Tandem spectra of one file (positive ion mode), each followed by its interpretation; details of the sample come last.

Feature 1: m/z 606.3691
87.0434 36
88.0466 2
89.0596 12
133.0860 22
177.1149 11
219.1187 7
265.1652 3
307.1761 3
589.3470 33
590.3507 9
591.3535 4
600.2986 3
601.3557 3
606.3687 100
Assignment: The ion is C26H56NO14+. (p = 0.99). Elutes at 3.4 min.
Peak formulas, by exact mass: 606.3687 precursor; 307.1761 C14H27O7+; 265.1652 C12H25O6+; 133.0860 C6H13O3+; 89.0596 C4H9O2+; 87.0434 C4H7O2+

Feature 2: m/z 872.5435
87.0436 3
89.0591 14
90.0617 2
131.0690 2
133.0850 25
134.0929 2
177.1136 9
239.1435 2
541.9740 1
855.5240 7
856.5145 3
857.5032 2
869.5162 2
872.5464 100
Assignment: The ion is C38H82NO20+. Class: Organooxygen compounds. (p = 0.97). Elutes at 3.4 min.
Peak formulas, by exact mass: 872.5464 precursor; 856.5145 C37H78NO20+ loss of CH4; 239.1435 C17H19O+; 133.0850 C6H13O3+; 131.0690 C6H11O3+; 89.0591 C4H9O2+; 87.0436 C4H7O2+

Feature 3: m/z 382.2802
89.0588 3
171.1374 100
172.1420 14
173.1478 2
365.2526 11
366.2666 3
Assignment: C18H40NO7+; most likely C18H36O7 as [M+NH4]+. No structure assigned. Class: Fatty Acyls. (p = 0.98). Elutes at 5.0 min.
Peak formulas, by exact mass: 365.2526 C18H37O7+ loss of NH3; 171.1374 C10H19O2+
Candidates for C18H36O7 [M+NH4]+, with the chance of each: CCCCCCCC(=O)OCCOCCOCCOCCOCCO (0.46); other (0.54)

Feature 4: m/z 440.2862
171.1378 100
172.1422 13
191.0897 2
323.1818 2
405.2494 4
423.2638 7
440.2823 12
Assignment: C20H42NO9+; most likely C20H38O9 as [M+NH4]+. No structure assigned. (p = 0.95). Elutes at 5.0 min.
Peak formulas, by exact mass: 405.2494 C20H37O8+ loss of H2O + NH3; 171.1378 C10H19O2+
Candidates for C20H38O9 [M+NH4]+, with the chance of each: CCCCCCCC(=O)OCCOCCOCCOCCOCCOCC(=O)O (0.13); other (0.87)

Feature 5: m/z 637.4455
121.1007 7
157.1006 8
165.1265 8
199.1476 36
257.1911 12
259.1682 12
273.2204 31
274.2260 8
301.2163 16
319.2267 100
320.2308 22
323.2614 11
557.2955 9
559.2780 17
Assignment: The ion is C40H61O6+. (p = 1.00). Elutes at 5.4 min.
Peak formulas, by exact mass: 319.2267 C20H31O3+; 301.2163 C20H29O2+; 273.2204 C19H29O+; 259.1682 C17H23O2+; 257.1911 C18H25O+; 199.1476 C15H19+; 165.1265 C11H17O+; 157.1006 C12H13+; 121.1007 C9H13+

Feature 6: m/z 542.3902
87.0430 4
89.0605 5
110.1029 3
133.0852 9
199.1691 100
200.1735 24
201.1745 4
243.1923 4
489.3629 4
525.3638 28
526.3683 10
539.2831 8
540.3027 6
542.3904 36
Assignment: C26H56NO10+; most likely C26H52O10 as [M+NH4]+. No structure assigned. Class: Fatty Acyls. (p = 0.93). Elutes at 5.8 min.
Peak formulas, by exact mass: 542.3904 precursor; 525.3638 C26H53O10+ loss of NH3; 199.1691 C12H23O2+; 133.0852 C6H13O3+; 89.0605 C4H9O2+; 87.0430 C4H7O2+
Candidates for C26H52O10 [M+NH4]+, with the chance of each: CCCCCCCCCC(=O)OCCOCCOCCOCCOCCOCCOCCOCCO (0.46); other (0.54)

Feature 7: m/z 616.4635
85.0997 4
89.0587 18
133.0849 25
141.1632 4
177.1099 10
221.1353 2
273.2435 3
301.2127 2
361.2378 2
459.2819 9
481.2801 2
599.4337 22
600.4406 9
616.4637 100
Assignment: C30H66NO11+; most likely C30H62O11 as [M+NH4]+. No structure assigned. Class: Organooxygen compounds. (p = 0.93). Elutes at 6.0 min.
Peak formulas, by exact mass: 616.4637 precursor; 599.4337 C30H63O11+ loss of NH3; 459.2819 C20H43O11+ loss of C10H23N; 273.2435 C16H33O3+; 141.1632 C10H21+; 133.0849 C6H13O3+; 89.0587 C4H9O2+
Candidates for C30H62O11 [M+NH4]+, with the chance of each: CCCCCCCCCCOCCOCCOCCOCCOCCOCCOCCOCCOCCOCCO (0.46); other (0.54)

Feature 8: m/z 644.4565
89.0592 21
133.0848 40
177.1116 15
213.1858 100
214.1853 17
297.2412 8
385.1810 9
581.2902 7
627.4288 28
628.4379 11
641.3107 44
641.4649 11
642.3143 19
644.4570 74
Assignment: C31H66NO12+; most likely C31H62O12 as [M+NH4]+. No structure assigned. Class: Fatty Acyls. (p = 0.95). Elutes at 6.0 min.
Peak formulas, by exact mass: 644.4570 precursor; 627.4288 C31H63O12+ loss of NH3; 297.2412 C18H33O3+; 213.1858 C13H25O2+; 133.0848 C6H13O3+; 89.0592 C4H9O2+
Candidates for C31H62O12 [M+NH4]+, with the chance of each: CCCCCCCCCCC(=O)OCCOCCOCCOCCOCCOCCOCCOCCOCCOCCO (in silico) (0.19); other (0.81)

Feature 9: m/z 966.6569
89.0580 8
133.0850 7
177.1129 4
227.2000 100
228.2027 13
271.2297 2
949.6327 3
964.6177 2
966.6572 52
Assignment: C46H96NO19+; most likely C46H92O19 as [M+NH4]+. No structure assigned. (p = 0.94). Elutes at 6.3 min.
Peak formulas, by exact mass: 966.6572 precursor; 227.2000 C14H27O2+; 133.0850 C6H13O3+
Candidates for C46H92O19 [M+NH4]+, with the chance of each: CCCCCCCCCCCC(=O)OCCOCCOCCOCCOCCOCCOCCOCCOCCOCCOCCOCCOCCOCCOCCOCCOCCO (in silico) (0.19); other (0.81)

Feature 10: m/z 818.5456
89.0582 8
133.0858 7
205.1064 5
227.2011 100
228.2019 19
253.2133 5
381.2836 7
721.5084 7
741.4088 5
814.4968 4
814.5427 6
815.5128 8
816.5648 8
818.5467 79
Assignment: C39H80NO16+; most likely C39H76O16 as [M+NH4]+. No structure assigned. (p = 0.91). Elutes at 6.7 min.
Peak formulas, by exact mass: 818.5467 precursor; 721.5084 C38H73O12+ loss of CH7NO4; 381.2836 C19H41O7+; 227.2011 C14H27O2+; 205.1064 C9H17O5+; 133.0858 C6H13O3+
Candidates for C39H76O16 [M+NH4]+, with the chance of each: CCCCCCCCCCCC(=O)OCCOCCOCCOCCOCCOCCOCCOCCOCCOCCOCCOCCOCC(=O)OC (0.30); CCCCCCCCCCCC(=O)OCCOCCOCCOCCOCCOCCOCCOCCOCCOCCOCCOCCOCCC(=O)O (0.23); other (0.47)

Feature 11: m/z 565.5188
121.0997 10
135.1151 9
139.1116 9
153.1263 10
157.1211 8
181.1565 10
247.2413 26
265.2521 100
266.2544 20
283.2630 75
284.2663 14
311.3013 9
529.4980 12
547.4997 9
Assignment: The ion is C36H69O4+. Class: Fatty Acyls. (p = 1.00). Elutes at 8.5 min.
Peak formulas, by exact mass: 529.4980 C36H65O2+ loss of 2 H2O; 283.2630 C18H35O2+; 265.2521 C18H33O+; 247.2413 C18H31+; 157.1211 C9H17O2+; 153.1263 C10H17O+; 139.1116 C9H15O+

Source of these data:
Sample origin: Homo sapiens
MS platform: maXis
Study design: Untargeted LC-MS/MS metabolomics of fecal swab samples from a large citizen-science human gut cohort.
Material: feces
Extract: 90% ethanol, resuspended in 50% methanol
Project: AmericanGut3K dataset
